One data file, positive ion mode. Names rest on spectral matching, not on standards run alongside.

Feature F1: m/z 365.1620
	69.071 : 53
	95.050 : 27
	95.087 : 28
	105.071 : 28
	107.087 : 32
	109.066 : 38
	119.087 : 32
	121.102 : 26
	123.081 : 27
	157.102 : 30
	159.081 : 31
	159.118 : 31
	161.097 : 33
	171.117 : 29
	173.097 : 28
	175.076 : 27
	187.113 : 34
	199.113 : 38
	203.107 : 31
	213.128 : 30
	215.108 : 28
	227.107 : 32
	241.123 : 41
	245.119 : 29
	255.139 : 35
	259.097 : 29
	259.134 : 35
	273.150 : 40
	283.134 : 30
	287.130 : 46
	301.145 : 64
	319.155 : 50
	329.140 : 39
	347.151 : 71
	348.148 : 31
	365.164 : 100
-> Ion C19H25O7+, likely [M+H]+ of C19H24O7; structure open. Observed at 5.9 min.
Assigned peaks: 365.164 = precursor; 347.151 = C19H23O6+ (H2O lost); 329.140 = C19H21O5+ (2 H2O lost); 319.155 = C18H23O5+ (CH2O2 lost); 301.145 = C18H21O4+ (CH2O2 + H2O lost); 287.130 = C17H19O4+ (C2H6O3 lost); 283.134 = C18H19O3+ (CH6O4 lost); 273.150 = C17H21O3+ (C2H4O4 lost); 259.134 = C16H19O3+; 255.139 = C17H19O2+; 245.119 = C15H17O3+; 241.123 = C16H17O2+; 227.107 = C15H15O2+; 215.108 = C14H15O2+; 213.128 = C15H17O+; 203.107 = C13H15O2+; 199.113 = C14H15O+; 187.113 = C13H15O+; 175.076 = C11H11O2+; 173.097 = C12H13O+; 171.117 = C13H15+; 161.097 = C11H13O+; 159.118 = C12H15+; 159.081 = C11H11O+; 157.102 = C12H13+; 119.087 = C9H11+; 109.066 = C7H9O+; 107.087 = C8H11+; 105.071 = C8H9+; 95.087 = C7H11+; 95.050 = C6H7O+; 69.071 = C5H9+

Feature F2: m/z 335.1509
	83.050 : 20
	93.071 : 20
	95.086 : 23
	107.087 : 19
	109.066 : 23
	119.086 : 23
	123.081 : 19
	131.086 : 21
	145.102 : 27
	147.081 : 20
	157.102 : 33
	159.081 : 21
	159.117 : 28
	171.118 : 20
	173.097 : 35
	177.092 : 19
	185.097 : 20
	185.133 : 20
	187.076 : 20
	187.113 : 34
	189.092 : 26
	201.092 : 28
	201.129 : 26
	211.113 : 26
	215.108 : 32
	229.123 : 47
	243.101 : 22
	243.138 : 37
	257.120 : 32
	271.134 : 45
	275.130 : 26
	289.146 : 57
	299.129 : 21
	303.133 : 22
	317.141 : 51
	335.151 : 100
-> Ion C18H23O6+, likely [M+H]+ of C18H22O6; structure open. Observed at 5.9 min.
Assigned peaks: 335.151 = precursor; 317.141 = C18H21O5+ (H2O lost); 299.129 = C18H19O4+ (2 H2O lost); 289.146 = C17H21O4+ (CH2O2 lost); 275.130 = C16H19O4+ (C2H4O2 lost); 271.134 = C17H19O3+ (CH2O2 + H2O lost); 257.120 = C16H17O3+ (C2H6O3 lost); 243.138 = C16H19O2+ (C2H4O4 lost); 229.123 = C15H17O2+; 215.108 = C14H15O2+; 211.113 = C15H15O+; 201.129 = C14H17O+; 201.092 = C13H13O2+; 189.092 = C12H13O2+; 187.113 = C13H15O+; 187.076 = C12H11O2+; 185.133 = C14H17+; 185.097 = C13H13O+; 177.092 = C11H13O2+; 173.097 = C12H13O+; 171.118 = C13H15+; 159.117 = C12H15+; 159.081 = C11H11O+; 157.102 = C12H13+; 147.081 = C10H11O+; 145.102 = C11H13+; 131.086 = C10H11+; 119.086 = C9H11+; 109.066 = C7H9O+; 107.087 = C8H11+; 95.086 = C7H11+; 93.071 = C7H9+; 83.050 = C5H7O+

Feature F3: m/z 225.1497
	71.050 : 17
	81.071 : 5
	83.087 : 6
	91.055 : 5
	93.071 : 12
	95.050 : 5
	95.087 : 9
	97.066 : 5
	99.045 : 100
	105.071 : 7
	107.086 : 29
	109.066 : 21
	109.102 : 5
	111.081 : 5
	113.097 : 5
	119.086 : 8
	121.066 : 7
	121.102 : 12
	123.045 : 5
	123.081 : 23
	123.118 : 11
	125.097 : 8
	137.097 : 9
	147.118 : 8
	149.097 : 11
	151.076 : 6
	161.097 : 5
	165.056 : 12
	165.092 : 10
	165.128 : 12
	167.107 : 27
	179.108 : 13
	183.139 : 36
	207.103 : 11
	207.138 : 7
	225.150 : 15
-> Composition C13H21O3+; not identified further. Observed at 5.9 min.
Assigned peaks: 225.150 = precursor; 183.139 = C11H19O2+ (C2H2O lost); 179.108 = C11H15O2+ (C2H6O lost); 167.107 = C10H15O2+ (C3H6O lost); 165.128 = C11H17O+ (C2H4O2 lost); 165.092 = C10H13O2+ (C3H8O lost); 161.097 = C11H13O+ (C2H8O2 lost); 151.076 = C9H11O2+ (C4H10O lost); 149.097 = C10H13O+ (C3H8O2 lost); 147.118 = C11H15+ (C2H6O3 lost); 137.097 = C9H13O+ (C4H8O2 lost); 125.097 = C8H13O+; 123.118 = C9H15+; 123.045 = C7H7O2+; 121.066 = C8H9O+; 119.086 = C9H11+; 113.097 = C7H13O+; 111.081 = C7H11O+; 109.102 = C8H13+; 109.066 = C7H9O+; 107.086 = C8H11+; 105.071 = C8H9+; 99.045 = C5H7O2+; 97.066 = C6H9O+; 95.087 = C7H11+; 95.050 = C6H7O+; 93.071 = C7H9+; 91.055 = C7H7+; 83.087 = C6H11+; 81.071 = C6H9+; 71.050 = C4H7O+

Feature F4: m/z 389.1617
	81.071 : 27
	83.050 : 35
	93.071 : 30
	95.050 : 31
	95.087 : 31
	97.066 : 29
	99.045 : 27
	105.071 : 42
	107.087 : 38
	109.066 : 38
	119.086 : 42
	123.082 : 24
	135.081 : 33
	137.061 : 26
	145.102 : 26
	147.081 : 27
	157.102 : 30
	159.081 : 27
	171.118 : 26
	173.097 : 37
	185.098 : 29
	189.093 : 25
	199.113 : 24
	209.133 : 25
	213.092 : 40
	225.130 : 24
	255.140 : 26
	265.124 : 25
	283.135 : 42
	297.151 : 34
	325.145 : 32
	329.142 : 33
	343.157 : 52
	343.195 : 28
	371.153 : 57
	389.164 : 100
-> Ion C21H25O7+, likely [M+H]+ of C21H24O7; structure open. Observed at 5.9 min.
Assigned peaks: 389.164 = precursor; 371.153 = C21H23O6+ (H2O lost); 343.157 = C20H23O5+ (CH2O2 lost); 329.142 = C19H21O5+ (C2H4O2 lost); 325.145 = C20H21O4+ (CH2O2 + H2O lost); 297.151 = C19H21O3+ (C2H4O4 lost); 283.135 = C18H19O3+; 265.124 = C18H17O2+; 255.140 = C17H19O2+; 225.130 = C16H17O+; 213.092 = C14H13O2+; 209.133 = C16H17+; 199.113 = C14H15O+; 189.093 = C12H13O2+; 185.098 = C13H13O+; 173.097 = C12H13O+; 171.118 = C13H15+; 159.081 = C11H11O+; 157.102 = C12H13+; 147.081 = C10H11O+; 145.102 = C11H13+; 137.061 = C8H9O2+; 119.086 = C9H11+; 109.066 = C7H9O+; 107.087 = C8H11+; 105.071 = C8H9+; 99.045 = C5H7O2+; 97.066 = C6H9O+; 95.087 = C7H11+; 95.050 = C6H7O+; 93.071 = C7H9+; 83.050 = C5H7O+; 81.071 = C6H9+

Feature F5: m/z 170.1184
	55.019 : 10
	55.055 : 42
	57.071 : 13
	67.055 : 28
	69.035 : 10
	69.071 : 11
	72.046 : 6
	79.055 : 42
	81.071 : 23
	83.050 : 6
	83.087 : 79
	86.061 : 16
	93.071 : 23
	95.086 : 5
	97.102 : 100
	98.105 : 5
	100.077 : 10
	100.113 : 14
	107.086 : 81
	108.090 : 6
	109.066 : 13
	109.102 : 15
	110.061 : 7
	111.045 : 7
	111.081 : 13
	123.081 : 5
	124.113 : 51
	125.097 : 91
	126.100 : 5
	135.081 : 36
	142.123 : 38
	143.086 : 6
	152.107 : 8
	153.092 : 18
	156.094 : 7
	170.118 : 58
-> Composition C9H16NO2+; not identified further. Observed at 6.0 min.
Assigned peaks: 170.118 = precursor; 153.092 = C9H13O2+ (NH3 lost); 152.107 = C9H14NO+ (H2O lost); 142.123 = C8H16NO+ (CO lost); 125.097 = C8H13O+ (CH3NO lost); 124.113 = C8H14N+ (CH2O2 lost); 111.081 = C7H11O+ (C2H5NO lost); 111.045 = C6H7O2+ (C3H9N lost); 110.061 = C6H8NO+ (C3H8O lost); 109.102 = C8H13+ (CH3NO2 lost); 109.066 = C7H9O+ (C2H7NO lost); 107.086 = C8H11+ (CH5NO2 lost); 100.113 = C6H14N+ (C3H2O2 lost); 100.077 = C5H10NO+ (C4H6O lost); 97.102 = C7H13+ (C2H3NO2 lost); 95.086 = C7H11+ (C2H5NO2 lost); 93.071 = C7H9+ (C2H7NO2 lost); 86.061 = C4H8NO+ (C5H8O lost); 83.087 = C6H11+ (C3H5NO2 lost); 83.050 = C5H7O+ (C4H9NO lost); 81.071 = C6H9+ (C3H7NO2 lost); 79.055 = C6H7+ (C3H9NO2 lost); 72.046 = C3H6NO+ (C6H10O lost); 69.071 = C5H9+; 69.035 = C4H5O+; 67.055 = C5H7+; 57.071 = C4H9+; 55.055 = C4H7+; 55.019 = C3H3O+

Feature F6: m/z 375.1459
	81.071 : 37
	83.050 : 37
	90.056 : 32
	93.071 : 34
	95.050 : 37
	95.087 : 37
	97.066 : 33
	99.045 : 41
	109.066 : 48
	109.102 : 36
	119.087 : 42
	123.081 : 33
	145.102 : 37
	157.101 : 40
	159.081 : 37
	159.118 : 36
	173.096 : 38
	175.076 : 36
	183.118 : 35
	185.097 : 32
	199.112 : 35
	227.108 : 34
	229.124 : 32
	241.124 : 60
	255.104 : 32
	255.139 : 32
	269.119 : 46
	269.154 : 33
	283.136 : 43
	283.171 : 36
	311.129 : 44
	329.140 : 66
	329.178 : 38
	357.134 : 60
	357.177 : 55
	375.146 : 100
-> Ion C20H23O7+, likely [M+H]+ of C20H22O7; structure open. Observed at 6.0 min.
Assigned peaks: 375.146 = precursor; 357.134 = C20H21O6+ (H2O lost); 329.140 = C19H21O5+ (CH2O2 lost); 311.129 = C19H19O4+ (CH2O2 + H2O lost); 283.136 = C18H19O3+ (C2H4O4 lost); 269.154 = C18H21O2+; 269.119 = C17H17O3+; 255.139 = C17H19O2+; 255.104 = C16H15O3+; 241.124 = C16H17O2+; 229.124 = C15H17O2+; 227.108 = C15H15O2+; 199.112 = C14H15O+; 185.097 = C13H13O+; 183.118 = C14H15+; 175.076 = C11H11O2+; 159.118 = C12H15+; 159.081 = C11H11O+; 157.101 = C12H13+; 145.102 = C11H13+; 119.087 = C9H11+; 109.102 = C8H13+; 109.066 = C7H9O+; 99.045 = C5H7O2+; 97.066 = C6H9O+; 95.087 = C7H11+; 95.050 = C6H7O+; 93.071 = C7H9+; 83.050 = C5H7O+; 81.071 = C6H9+

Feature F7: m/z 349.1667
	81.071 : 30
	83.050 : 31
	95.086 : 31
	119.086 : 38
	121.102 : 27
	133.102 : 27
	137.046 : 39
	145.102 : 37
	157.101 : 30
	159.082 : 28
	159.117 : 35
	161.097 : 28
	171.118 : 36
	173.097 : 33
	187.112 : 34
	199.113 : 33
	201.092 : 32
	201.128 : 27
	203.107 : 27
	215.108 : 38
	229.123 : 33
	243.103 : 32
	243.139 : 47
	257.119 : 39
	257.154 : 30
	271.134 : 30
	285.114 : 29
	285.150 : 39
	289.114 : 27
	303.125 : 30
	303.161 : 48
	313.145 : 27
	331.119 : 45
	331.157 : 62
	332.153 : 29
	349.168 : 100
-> Composition C19H25O6+; not identified further. Observed at 6.1 min.
Assigned peaks: 349.168 = precursor; 331.157 = C19H23O5+ (H2O lost); 313.145 = C19H21O4+ (2 H2O lost); 303.161 = C18H23O4+ (CH2O2 lost); 303.125 = C17H19O5+ (C2H6O lost); 285.150 = C18H21O3+ (CH2O2 + H2O lost); 285.114 = C17H17O4+ (C2H8O2 lost); 271.134 = C17H19O3+ (C2H6O3 lost); 257.154 = C17H21O2+ (C2H4O4 lost); 257.119 = C16H17O3+ (C3H8O3 lost); 243.139 = C16H19O2+; 243.103 = C15H15O3+; 229.123 = C15H17O2+; 215.108 = C14H15O2+; 203.107 = C13H15O2+; 201.128 = C14H17O+; 201.092 = C13H13O2+; 199.113 = C14H15O+; 187.112 = C13H15O+; 173.097 = C12H13O+; 171.118 = C13H15+; 161.097 = C11H13O+; 159.117 = C12H15+; 159.082 = C11H11O+; 157.101 = C12H13+; 145.102 = C11H13+; 119.086 = C9H11+; 95.086 = C7H11+; 83.050 = C5H7O+; 81.071 = C6H9+

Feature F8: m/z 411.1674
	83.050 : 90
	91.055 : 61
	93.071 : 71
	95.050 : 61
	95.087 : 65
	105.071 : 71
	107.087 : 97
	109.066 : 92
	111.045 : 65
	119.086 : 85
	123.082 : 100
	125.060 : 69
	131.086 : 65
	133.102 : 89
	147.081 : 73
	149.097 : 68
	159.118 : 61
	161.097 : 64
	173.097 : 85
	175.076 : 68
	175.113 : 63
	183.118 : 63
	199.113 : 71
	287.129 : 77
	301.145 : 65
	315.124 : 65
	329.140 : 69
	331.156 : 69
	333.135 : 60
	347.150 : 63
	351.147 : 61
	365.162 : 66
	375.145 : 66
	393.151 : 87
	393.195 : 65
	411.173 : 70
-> Ion C20H27O9+, likely [M+H]+ of C20H26O9; structure open. Observed at 6.2 min.
Assigned peaks: 375.145 = C20H23O7+ (2 H2O lost); 365.162 = C19H25O7+ (CH2O2 lost); 351.147 = C18H23O7+ (C2H4O2 lost); 347.150 = C19H23O6+ (CH2O2 + H2O lost); 333.135 = C18H21O6+ (C2H6O3 lost); 331.156 = C19H23O5+ (CH4O4 lost); 329.140 = C19H21O5+ (CH6O4 lost); 315.124 = C18H19O5+ (C2H8O4 lost); 301.145 = C18H21O4+; 287.129 = C17H19O4+; 199.113 = C14H15O+; 183.118 = C14H15+; 175.113 = C12H15O+; 175.076 = C11H11O2+; 173.097 = C12H13O+; 161.097 = C11H13O+; 159.118 = C12H15+; 149.097 = C10H13O+; 147.081 = C10H11O+; 131.086 = C10H11+; 125.060 = C7H9O2+; 119.086 = C9H11+; 111.045 = C6H7O2+; 109.066 = C7H9O+; 107.087 = C8H11+; 105.071 = C8H9+; 95.087 = C7H11+; 95.050 = C6H7O+; 93.071 = C7H9+; 91.055 = C7H7+; 83.050 = C5H7O+

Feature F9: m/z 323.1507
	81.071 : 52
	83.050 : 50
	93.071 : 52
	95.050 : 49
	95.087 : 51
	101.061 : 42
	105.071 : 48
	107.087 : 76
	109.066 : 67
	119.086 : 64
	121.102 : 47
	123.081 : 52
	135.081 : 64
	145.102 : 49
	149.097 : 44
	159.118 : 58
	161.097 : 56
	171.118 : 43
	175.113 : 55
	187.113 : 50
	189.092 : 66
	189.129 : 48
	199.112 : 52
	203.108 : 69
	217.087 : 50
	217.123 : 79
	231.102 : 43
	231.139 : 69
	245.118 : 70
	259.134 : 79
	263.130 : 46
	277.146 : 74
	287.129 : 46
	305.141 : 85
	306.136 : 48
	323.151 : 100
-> Ion C17H23O6+, likely [M+H]+ of C17H22O6; structure open. Observed at 6.2 min.
Structure candidates for C17H22O6 [M+H]+, most likely first: CC(C)(C)C12CC3OC(=O)C4(CCCC34C13COC(=O)C3O)O2, p=0.06; CC1CCC23C4C(=O)OC2(OC2OC(=O)C4C2(C)C3(C)C)C1O, p=0.04; CC1CC2OC(=O)C3(C)C2C(OC3(C)O)C2(C)C(=O)C3OC3C12, p=0.03; something else, p=0.87
Assigned peaks: 323.151 = precursor; 305.141 = C17H21O5+ (H2O lost); 287.129 = C17H19O4+ (2 H2O lost); 277.146 = C16H21O4+ (CH2O2 lost); 263.130 = C15H19O4+ (C2H4O2 lost); 259.134 = C16H19O3+ (CH2O2 + H2O lost); 245.118 = C15H17O3+ (C2H6O3 lost); 231.139 = C15H19O2+ (C2H4O4 lost); 231.102 = C14H15O3+ (C3H8O3 lost); 217.123 = C14H17O2+; 217.087 = C13H13O3+; 203.108 = C13H15O2+; 199.112 = C14H15O+; 189.129 = C13H17O+; 189.092 = C12H13O2+; 187.113 = C13H15O+; 175.113 = C12H15O+; 171.118 = C13H15+; 161.097 = C11H13O+; 159.118 = C12H15+; 149.097 = C10H13O+; 145.102 = C11H13+; 119.086 = C9H11+; 109.066 = C7H9O+; 107.087 = C8H11+; 105.071 = C8H9+; 101.061 = C5H9O2+; 95.087 = C7H11+; 95.050 = C6H7O+; 93.071 = C7H9+; 83.050 = C5H7O+; 81.071 = C6H9+

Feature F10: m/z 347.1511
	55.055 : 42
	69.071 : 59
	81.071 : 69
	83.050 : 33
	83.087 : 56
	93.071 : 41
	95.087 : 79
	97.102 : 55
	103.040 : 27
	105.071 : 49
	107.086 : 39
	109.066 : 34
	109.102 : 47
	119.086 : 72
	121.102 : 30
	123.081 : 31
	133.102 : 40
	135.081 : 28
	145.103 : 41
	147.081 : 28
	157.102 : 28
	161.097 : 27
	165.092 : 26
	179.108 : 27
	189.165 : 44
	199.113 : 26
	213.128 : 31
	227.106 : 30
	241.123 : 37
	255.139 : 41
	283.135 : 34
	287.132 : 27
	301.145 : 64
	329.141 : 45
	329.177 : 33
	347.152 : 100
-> Composition C19H23O6+; not identified further. Observed at 6.2 min.
Assigned peaks: 347.152 = precursor; 329.141 = C19H21O5+ (H2O lost); 301.145 = C18H21O4+ (CH2O2 lost); 283.135 = C18H19O3+ (CH2O2 + H2O lost); 255.139 = C17H19O2+ (C2H4O4 lost); 241.123 = C16H17O2+; 213.128 = C15H17O+; 199.113 = C14H15O+; 179.108 = C11H15O2+; 165.092 = C10H13O2+; 161.097 = C11H13O+; 157.102 = C12H13+; 147.081 = C10H11O+; 145.103 = C11H13+; 119.086 = C9H11+; 109.102 = C8H13+; 109.066 = C7H9O+; 107.086 = C8H11+; 105.071 = C8H9+; 103.040 = C4H7O3+; 97.102 = C7H13+; 95.087 = C7H11+; 93.071 = C7H9+; 83.087 = C6H11+; 83.050 = C5H7O+; 81.071 = C6H9+; 69.071 = C5H9+; 55.055 = C4H7+

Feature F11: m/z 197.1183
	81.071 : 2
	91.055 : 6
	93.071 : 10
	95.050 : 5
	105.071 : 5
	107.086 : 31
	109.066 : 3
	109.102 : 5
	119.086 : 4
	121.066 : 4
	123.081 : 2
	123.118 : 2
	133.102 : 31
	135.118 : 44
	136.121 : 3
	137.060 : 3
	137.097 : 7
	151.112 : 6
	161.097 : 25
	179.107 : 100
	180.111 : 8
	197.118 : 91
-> Putatively Loliolide (C11H16O3, [M+H]+): CC1(C)CC(O)CC2(C)OC(=O)C=C12. Belongs to Organoheterocyclic compounds / Benzofurans. Observed at 6.2 min.
Assigned peaks: 197.118 = precursor; 179.107 = C11H15O2+ (H2O lost); 161.097 = C11H13O+ (2 H2O lost); 151.112 = C10H15O+ (CH2O2 lost); 137.097 = C9H13O+ (C2H4O2 lost); 137.060 = C8H9O2+ (C3H8O lost); 135.118 = C10H15+ (CH2O3 lost); 123.118 = C9H15+ (C2H2O3 lost); 121.066 = C8H9O+ (C3H8O2 lost); 119.086 = C9H11+ (C2H6O3 lost); 109.102 = C8H13+ (C3H4O3 lost); 109.066 = C7H9O+ (C4H8O2 lost); 107.086 = C8H11+ (C3H6O3 lost); 105.071 = C8H9+ (C3H8O3 lost); 95.050 = C6H7O+; 93.071 = C7H9+; 91.055 = C7H7+; 81.071 = C6H9+

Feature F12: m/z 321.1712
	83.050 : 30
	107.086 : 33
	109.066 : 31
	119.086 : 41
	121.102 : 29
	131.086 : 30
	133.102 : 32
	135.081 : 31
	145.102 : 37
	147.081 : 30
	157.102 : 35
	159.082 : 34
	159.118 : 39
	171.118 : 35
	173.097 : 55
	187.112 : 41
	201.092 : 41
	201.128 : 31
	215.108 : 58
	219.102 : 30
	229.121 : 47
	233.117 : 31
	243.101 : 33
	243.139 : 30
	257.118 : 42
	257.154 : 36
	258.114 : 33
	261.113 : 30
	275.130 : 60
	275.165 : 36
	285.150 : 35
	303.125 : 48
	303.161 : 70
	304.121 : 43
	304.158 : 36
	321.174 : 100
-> Unassigned. Observed at 6.2 min.

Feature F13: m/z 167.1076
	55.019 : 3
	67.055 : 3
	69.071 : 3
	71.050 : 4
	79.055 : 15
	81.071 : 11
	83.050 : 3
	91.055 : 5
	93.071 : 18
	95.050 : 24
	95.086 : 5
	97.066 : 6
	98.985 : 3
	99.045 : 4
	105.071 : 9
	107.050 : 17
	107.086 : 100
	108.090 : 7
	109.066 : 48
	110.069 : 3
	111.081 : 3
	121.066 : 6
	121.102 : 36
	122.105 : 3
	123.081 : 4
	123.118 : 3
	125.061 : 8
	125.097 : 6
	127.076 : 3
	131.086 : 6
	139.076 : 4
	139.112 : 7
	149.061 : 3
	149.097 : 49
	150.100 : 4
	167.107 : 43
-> Composition C10H15O2+; not identified further. Observed at 6.2 min.
Assigned peaks: 167.107 = precursor; 149.097 = C10H13O+ (H2O lost); 139.112 = C9H15O+ (CO lost); 131.086 = C10H11+ (2 H2O lost); 125.097 = C8H13O+ (C2H2O lost); 125.061 = C7H9O2+ (C3H6 lost); 121.066 = C8H9O+ (C2H6O lost); 109.066 = C7H9O+ (C3H6O lost); 107.086 = C8H11+ (C2H4O2 lost); 107.050 = C7H7O+ (C3H8O lost); 105.071 = C8H9+ (C2H6O2 lost); 99.045 = C5H7O2+ (C5H8 lost); 97.066 = C6H9O+ (C4H6O lost); 95.086 = C7H11+ (C3H4O2 lost); 95.050 = C6H7O+ (C4H8O lost); 93.071 = C7H9+ (C3H6O2 lost); 91.055 = C7H7+ (C3H8O2 lost); 81.071 = C6H9+ (C4H6O2 lost); 79.055 = C6H7+ (C4H8O2 lost); 71.050 = C4H7O+ (C6H8O lost)

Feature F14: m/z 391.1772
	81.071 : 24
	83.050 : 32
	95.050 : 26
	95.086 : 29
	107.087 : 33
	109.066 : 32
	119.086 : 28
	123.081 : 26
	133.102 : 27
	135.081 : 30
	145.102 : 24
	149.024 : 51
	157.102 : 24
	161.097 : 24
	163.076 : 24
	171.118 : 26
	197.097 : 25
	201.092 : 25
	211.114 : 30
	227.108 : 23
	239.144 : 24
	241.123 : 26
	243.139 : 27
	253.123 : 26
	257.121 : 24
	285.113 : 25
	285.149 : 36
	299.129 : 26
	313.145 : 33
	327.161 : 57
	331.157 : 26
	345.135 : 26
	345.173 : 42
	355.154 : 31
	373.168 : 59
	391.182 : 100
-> Unassigned. Observed at 6.2 min.

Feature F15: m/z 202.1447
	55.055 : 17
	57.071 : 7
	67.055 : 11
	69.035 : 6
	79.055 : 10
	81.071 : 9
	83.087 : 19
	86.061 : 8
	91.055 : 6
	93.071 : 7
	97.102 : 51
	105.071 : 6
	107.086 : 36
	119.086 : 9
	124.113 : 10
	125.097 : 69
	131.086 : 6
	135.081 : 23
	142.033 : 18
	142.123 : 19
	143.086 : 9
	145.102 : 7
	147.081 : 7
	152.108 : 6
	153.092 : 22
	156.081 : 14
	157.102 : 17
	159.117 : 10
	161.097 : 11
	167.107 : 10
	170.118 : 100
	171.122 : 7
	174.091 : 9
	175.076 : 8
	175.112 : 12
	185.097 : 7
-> Ion C10H20NO3+, likely [M+H]+ of C10H19NO3; structure open. Likely class: Fatty Acyls. Observed at 6.3 min.
Structure candidates for C10H19NO3 [M+H]+, most likely first: methyl 9-amino-9-oxononanoate, COC(=O)CCCCCCCC(N)=O, p=0.42; 10-amino-10-oxodecanoic acid, NC(=O)CCCCCCCCC(=O)O, p=0.03; 8-amino-3,6-dimethyl-8-oxooctanoic acid, CC(CCC(C)CC(=O)O)CC(N)=O, p=0.03; something else, p=0.52
Assigned peaks: 170.118 = C9H16NO2+ (CH4O lost); 167.107 = C10H15O2+ (H2O + NH3 lost); 153.092 = C9H13O2+ (CH7NO lost); 152.108 = C9H14NO+ (CH6O2 lost); 142.123 = C8H16NO+ (C2H4O2 lost); 131.086 = C10H11+ (H9NO3 lost); 125.097 = C8H13O+ (C2H7NO2 lost); 124.113 = C8H14N+ (C2H6O3 lost); 119.086 = C9H11+ (CH9NO3 lost); 107.086 = C8H11+ (C2H9NO3 lost); 105.071 = C8H9+ (C2H11NO3 lost); 97.102 = C7H13+; 93.071 = C7H9+; 91.055 = C7H7+; 86.061 = C4H8NO+; 83.087 = C6H11+; 81.071 = C6H9+; 79.055 = C6H7+; 69.035 = C4H5O+; 67.055 = C5H7+; 57.071 = C4H9+; 55.055 = C4H7+

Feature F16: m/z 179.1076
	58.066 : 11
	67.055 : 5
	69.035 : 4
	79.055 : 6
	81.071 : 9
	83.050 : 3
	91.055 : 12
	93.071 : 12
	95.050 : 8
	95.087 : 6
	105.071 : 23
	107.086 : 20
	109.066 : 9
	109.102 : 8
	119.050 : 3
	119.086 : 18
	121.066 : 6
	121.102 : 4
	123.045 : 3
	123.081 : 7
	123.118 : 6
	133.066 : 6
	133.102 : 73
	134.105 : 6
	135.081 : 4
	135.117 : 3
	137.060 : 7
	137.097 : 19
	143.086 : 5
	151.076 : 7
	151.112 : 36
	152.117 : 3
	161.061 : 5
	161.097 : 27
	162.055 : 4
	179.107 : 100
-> Composition C11H15O2+; not identified further. Observed at 6.3 min.
Assigned peaks: 179.107 = precursor; 161.097 = C11H13O+ (H2O lost); 151.112 = C10H15O+ (CO lost); 151.076 = C9H11O2+ (C2H4 lost); 143.086 = C11H11+ (2 H2O lost); 137.097 = C9H13O+ (C2H2O lost); 137.060 = C8H9O2+ (C3H6 lost); 133.066 = C9H9O+ (C2H6O lost); 123.118 = C9H15+ (C2O2 lost); 123.045 = C7H7O2+ (C4H8 lost); 121.066 = C8H9O+ (C3H6O lost); 119.086 = C9H11+ (C2H4O2 lost); 119.050 = C8H7O+ (C3H8O lost); 109.102 = C8H13+ (C3H2O2 lost); 109.066 = C7H9O+ (C4H6O lost); 107.086 = C8H11+ (C3H4O2 lost); 105.071 = C8H9+ (C3H6O2 lost); 95.087 = C7H11+ (C4H4O2 lost); 95.050 = C6H7O+ (C5H8O lost); 93.071 = C7H9+ (C4H6O2 lost); 91.055 = C7H7+ (C4H8O2 lost); 81.071 = C6H9+ (C5H6O2 lost); 79.055 = C6H7+; 69.035 = C4H5O+; 67.055 = C5H7+

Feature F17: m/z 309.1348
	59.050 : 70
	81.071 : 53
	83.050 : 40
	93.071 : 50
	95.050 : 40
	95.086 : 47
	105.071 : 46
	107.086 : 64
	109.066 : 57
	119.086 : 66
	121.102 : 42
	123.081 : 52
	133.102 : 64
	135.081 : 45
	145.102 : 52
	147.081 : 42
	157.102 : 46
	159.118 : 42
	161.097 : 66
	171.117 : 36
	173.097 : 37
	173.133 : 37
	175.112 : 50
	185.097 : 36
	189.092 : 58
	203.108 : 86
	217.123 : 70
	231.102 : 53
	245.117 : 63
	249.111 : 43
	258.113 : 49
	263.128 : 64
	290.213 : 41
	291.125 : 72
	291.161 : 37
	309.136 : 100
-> Ion C16H21O6+, likely [M+H]+ of C16H20O6; structure open. Observed at 6.3 min.
Assigned peaks: 309.136 = precursor; 291.125 = C16H19O5+ (H2O lost); 231.102 = C14H15O3+ (C2H6O3 lost); 217.123 = C14H17O2+ (C2H4O4 lost); 203.108 = C13H15O2+; 189.092 = C12H13O2+; 185.097 = C13H13O+; 175.112 = C12H15O+; 173.133 = C13H17+; 173.097 = C12H13O+; 171.117 = C13H15+; 161.097 = C11H13O+; 159.118 = C12H15+; 157.102 = C12H13+; 147.081 = C10H11O+; 145.102 = C11H13+; 119.086 = C9H11+; 109.066 = C7H9O+; 107.086 = C8H11+; 105.071 = C8H9+; 95.086 = C7H11+; 95.050 = C6H7O+; 93.071 = C7H9+; 83.050 = C5H7O+; 81.071 = C6H9+; 59.050 = C3H7O+

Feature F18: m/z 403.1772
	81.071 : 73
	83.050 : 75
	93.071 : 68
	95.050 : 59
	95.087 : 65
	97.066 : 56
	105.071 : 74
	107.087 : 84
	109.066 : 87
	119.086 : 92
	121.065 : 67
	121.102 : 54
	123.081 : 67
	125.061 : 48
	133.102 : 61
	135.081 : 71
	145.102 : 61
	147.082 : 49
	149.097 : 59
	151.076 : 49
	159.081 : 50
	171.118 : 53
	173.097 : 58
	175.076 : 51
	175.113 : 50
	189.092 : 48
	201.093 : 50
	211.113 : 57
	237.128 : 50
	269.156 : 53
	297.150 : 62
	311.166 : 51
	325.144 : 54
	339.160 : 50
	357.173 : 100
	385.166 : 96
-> Ion C22H27O7+, likely [M+H]+ of C22H26O7; structure open. Observed at 6.4 min.
Structure candidates for C22H26O7 [M+H]+, most likely first: CC(C)C12OC1C1OC13C1(C)CCC4=C(COC4=O)C1CC1OC13C2(O)C1CO1, p=0.08; CC(C)C12OC1C1OC13C1(C)CCC4=C(COC4=O)C1CC(C)C31OC(=O)OC21, p=0.06; C=C(C)C1CCC2=CC(OC2=O)C(C(=C)C)C(=O)C(OC(C)=O)=C(C)C(=O)C1O, p=0.05; something else, p=0.81
Assigned peaks: 385.166 = C22H25O6+ (H2O lost); 357.173 = C21H25O5+ (CH2O2 lost); 339.160 = C21H23O4+ (CH2O2 + H2O lost); 325.144 = C20H21O4+ (C2H6O3 lost); 311.166 = C20H23O3+ (C2H4O4 lost); 297.150 = C19H21O3+; 269.156 = C18H21O2+; 237.128 = C17H17O+; 211.113 = C15H15O+; 201.093 = C13H13O2+; 189.092 = C12H13O2+; 175.113 = C12H15O+; 175.076 = C11H11O2+; 173.097 = C12H13O+; 171.118 = C13H15+; 159.081 = C11H11O+; 151.076 = C9H11O2+; 149.097 = C10H13O+; 147.082 = C10H11O+; 145.102 = C11H13+; 125.061 = C7H9O2+; 121.065 = C8H9O+; 119.086 = C9H11+; 109.066 = C7H9O+; 107.087 = C8H11+; 105.071 = C8H9+; 97.066 = C6H9O+; 95.087 = C7H11+; 95.050 = C6H7O+; 93.071 = C7H9+; 83.050 = C5H7O+; 81.071 = C6H9+

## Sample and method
Listed for the study as a whole: Synechococcus, environmental samples
Mass spectrometer: Q Exactive
Method: Pos mode, MS2
Project: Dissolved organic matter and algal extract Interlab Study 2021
